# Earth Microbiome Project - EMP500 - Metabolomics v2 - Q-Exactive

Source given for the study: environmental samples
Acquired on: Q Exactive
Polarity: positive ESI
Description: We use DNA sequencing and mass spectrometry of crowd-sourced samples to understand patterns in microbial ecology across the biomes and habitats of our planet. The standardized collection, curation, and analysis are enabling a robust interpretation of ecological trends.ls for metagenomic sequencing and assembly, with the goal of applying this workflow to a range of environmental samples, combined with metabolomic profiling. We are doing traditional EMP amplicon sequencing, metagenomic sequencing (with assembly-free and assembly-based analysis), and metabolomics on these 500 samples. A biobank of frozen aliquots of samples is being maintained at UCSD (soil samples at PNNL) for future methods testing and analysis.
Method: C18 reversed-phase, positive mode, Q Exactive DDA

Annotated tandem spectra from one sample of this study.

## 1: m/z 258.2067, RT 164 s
70.0654[3] [C4H8N+ (C10H20O3 lost)]
128.0705[5] [C6H10NO2+ (C8H18O lost)]
180.1746[66] [C12H22N+ (C2H6O3 lost)]
198.1852[41] [C12H24NO+ (C2H4O2 lost)]
240.1957[35] [C14H26NO2+ (H2O lost)]
258.2067[100] [precursor]
Interpretation: The ion is C14H28NO3+. Likely class: Carboxylic acids and derivatives.

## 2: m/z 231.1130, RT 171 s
56.0500[9] [C3H6N+ (C10H9NO2 lost)]
91.0542[31] [C7H7+ (C6H8N2O2 lost)]
120.0808[16] [C8H10N+ (C5H5NO2 lost)]
140.0581[15] [C6H8N2O2+•]
158.0965[12] [C11H12N+ (C2H3NO2 lost)]
175.1237[5] [C11H15N2+ (C2O2 lost)]
185.1075[83] [C12H13N2+ (CH2O2 lost)]
186.0914[17] [C12H12NO+ (CH3NO lost)]
203.1180[22] [C12H15N2O+ (CO lost)]
213.1023[100] [C13H13N2O+ (H2O lost)]
231.1139[77] [precursor]
Interpretation: The ion is C13H15N2O2+.

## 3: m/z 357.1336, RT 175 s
137.0598[74] [C8H9O2+]
151.0389[22] [C8H7O3+]
153.0545[11] [C8H9O3+]
160.0518[4]
165.0547[26] [C9H9O3+ (C11H12O3 lost)]
175.0755[64] [C11H11O2+ (C9H10O4 lost)]
187.0752[6] [C12H11O2+ (C8H10O4 lost)]
249.0903[5] [C17H13O2+ (C3H8O4 lost)]
271.0968[18] [C16H15O4+ (C4H6O2 lost)]
277.0858[26] [C18H13O3+ (C2H8O3 lost)]
279.1008[8] [C18H15O3+ (C2H6O3 lost)]
283.0969[5] [C17H15O4+ (C3H6O2 lost)]
285.0755[4] [C16H13O5+ (C4H8O lost)]
291.1010[7] [C19H15O3+ (CH6O3 lost)]
306.0872[6]
307.0963[8] [C19H15O4+ (CH6O2 lost)]
309.1128[13] [C19H17O4+ (CH4O2 lost)]
311.1279[6] [C19H19O4+ (CH2O2 lost)]
321.1131[12]
327.1239[4]
339.1230[13] [C20H19O5+ (H2O lost)]
357.1330[100] [precursor]
Interpretation: The ion is C20H21O6+.

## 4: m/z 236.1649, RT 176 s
190.1590[59] [C13H20N+ (CH2O2 lost)]
218.1541[49] [C14H20NO+ (H2O lost)]
236.1646[100] [precursor]
Interpretation: Likely formula C14H21NO2 ([M+H]+, ion C14H22NO2+). Likely class: Pyridines and derivatives.

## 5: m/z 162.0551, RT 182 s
91.0543[5] [C7H7+ (C2HNO2 lost)]
116.0494[5] [C8H6N+ (CH2O2 lost)]
118.0651[100] [C8H8N+ (CO2 lost)]
134.0598[7] [C8H8NO+ (CO lost)]
144.0444[15] [C9H6NO+ (H2O lost)]
162.0550[63] [precursor]
Interpretation: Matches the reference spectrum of Indole-3-carboxylic acid. Formula C9H7NO2, ion [M+H]+, structure O=C(O)c1c[nH]c2ccccc12. Compound class: Organoheterocyclic compounds > Indoles and derivatives.

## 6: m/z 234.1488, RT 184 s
103.9275[2]
106.1132[2]
112.0756[2] [C6H10NO+ (C8H10O lost)]
149.0838[4]
161.0601[2] [C10H9O2+ (C4H11N lost)]
206.1539[46] [C13H20NO+ (CO lost)]
216.1379[5] [C14H18NO+ (H2O lost)]
216.1738[2]
219.8058[2]
234.1487[100] [precursor]
Interpretation: The ion is C14H20NO2+.

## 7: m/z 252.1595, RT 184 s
149.0836[3]
206.1539[62] [C13H20NO+ (CH2O2 lost)]
234.1489[57] [C14H20NO2+ (H2O lost)]
252.1594[100] [precursor]
Interpretation: Likely formula C14H21NO3 ([M+H]+, ion C14H22NO3+).
Possible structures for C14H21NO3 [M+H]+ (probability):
  0.10 CC(C)CC(NCCc1ccc(O)cc1)C(=O)O
  0.06 8-(5-hydroxy-6-methyl-2-pyridinyl)octanoic acid, Cc1nc(CCCCCCCC(=O)O)ccc1O
  0.05 2-[(2-hydroxy-2-phenylethyl)amino]-4-methylpentanoic acid, CC(C)CC(NCC(O)c1ccccc1)C(=O)O
  0.79 not listed

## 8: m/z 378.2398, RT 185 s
72.0811[33] [C4H10N+]
86.0966[100] [C5H12N+]
120.0806[14] [C8H10N+]
166.0862[7] [C9H12NO2+]
185.1649[68] [C10H21N2O+ (C10H11NO3 lost)]
213.1600[19] [C11H21N2O2+ (C9H11NO2 lost)]
Interpretation: Likely formula C20H31N3O4 ([M+H]+, ion C20H32N3O4+). Likely class: Polypeptides.
Possible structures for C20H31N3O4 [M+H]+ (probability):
  0.44 Ile-Val-Phe, CCC(C)C(N)C(=O)NC(C(=O)NC(Cc1ccccc1)C(=O)O)C(C)C
  0.04 Leu-Val-Phe, CC(C)CC(N)C(=O)NC(C(=O)NC(Cc1ccccc1)C(=O)O)C(C)C
  0.03 Val-Ile-Phe, CCC(C)C(NC(=O)C(N)C(C)C)C(=O)NC(Cc1ccccc1)C(=O)O
  0.49 not listed

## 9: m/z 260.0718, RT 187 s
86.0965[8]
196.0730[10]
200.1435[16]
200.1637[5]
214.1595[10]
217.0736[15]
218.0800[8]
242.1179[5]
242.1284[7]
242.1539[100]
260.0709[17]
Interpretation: No confident match or formula.

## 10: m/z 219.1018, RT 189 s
129.0699[12] [C10H9+ (C3H6O3 lost)]
131.0856[31]
141.0700[13] [C11H9+ (C2H6O3 lost)]
145.1014[6]
157.0650[14] [C11H9O+ (C2H6O2 lost)]
158.0729[5]
159.0807[31] [C11H11O+ (C2H4O2 lost)]
159.1173[9]
161.0954[6] [C11H13O+ (C2H2O2 lost)]
169.0649[10] [C12H9O+ (CH6O2 lost)]
173.0968[6] [C12H13O+ (CH2O2 lost)]
173.1323[7]
174.0676[36] [C11H10O2+•]
175.0752[7] [C11H11O2+ (C2H4O lost)]
176.0832[7]
177.0909[5] [C11H13O2+ (C2H2O lost)]
186.0683[10] [C12H10O2+•]
189.0910[88] [C12H13O2+ (CH2O lost)]
191.1069[8] [C12H15O2+ (CO lost)]
201.0909[37] [C13H13O2+ (H2O lost)]
201.1274[6]
219.1018[100] [precursor]
Interpretation: The ion is C13H15O3+.

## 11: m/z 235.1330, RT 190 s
93.0699[14] [C7H9+ (C7H10O3 lost)]
95.0857[20] [C7H11+ (C7H8O3 lost)]
105.0700[23] [C8H9+ (C6H10O3 lost)]
107.0854[13] [C8H11+ (C6H8O3 lost)]
121.0644[12] [C8H9O+ (C6H10O2 lost)]
123.0802[38] [C8H11O+ (C6H8O2 lost)]
131.0853[13]
133.1013[19]
147.0806[14] [C10H11O+ (C4H8O2 lost)]
147.1168[21]
157.1013[17] [C12H13+ (C2H6O3 lost)]
161.1329[14] [C12H17+ (C2H2O3 lost)]
171.1169[20] [C13H15+ (CH2O2 + H2O lost)]
175.0751[18] [C11H11O2+ (C3H8O lost)]
175.1117[52] [C12H15O+ (C2H4O2 lost)]
189.0909[16] [C12H13O2+ (C2H6O lost)]
189.1275[48] [C13H17O+ (CH2O2 lost)]
199.1116[28] [C14H15O+ (2 H2O lost)]
217.0856[12]
217.1224[52] [C14H17O2+ (H2O lost)]
217.1593[13]
235.1317[100] [precursor]
Interpretation: Level 4: C14H18O3 | [M+H]+.

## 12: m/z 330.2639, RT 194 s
69.0702[5] [C5H9+]
81.0701[4] [C6H9+]
86.0961[3] [C5H12N+]
100.1120[3] [C6H14N+]
123.1169[2] [C9H15+]
130.1224[3] [C7H16NO+]
156.1385[3] [C9H18NO+ (C9H18O3 lost)]
158.1172[4] [C8H16NO2+ (C10H20O2 lost)]
166.1226[3] [C10H16NO+ (C8H20O3 lost)]
184.1328[7] [C10H18NO2+ (C8H18O2 lost)]
254.2111[7] [C15H28NO2+ (C3H8O2 lost)]
267.1593[3]
268.2272[4] [C16H30NO2+ (C2H6O2 lost)]
286.1446[6]
294.2423[19] [C18H32NO2+ (2 H2O lost)]
301.1298[2]
312.0506[3]
312.0919[4]
312.1603[8]
312.1967[3]
312.2535[35] [C18H34NO3+ (H2O lost)]
330.2640[100] [precursor]
Interpretation: The ion is C18H36NO4+.
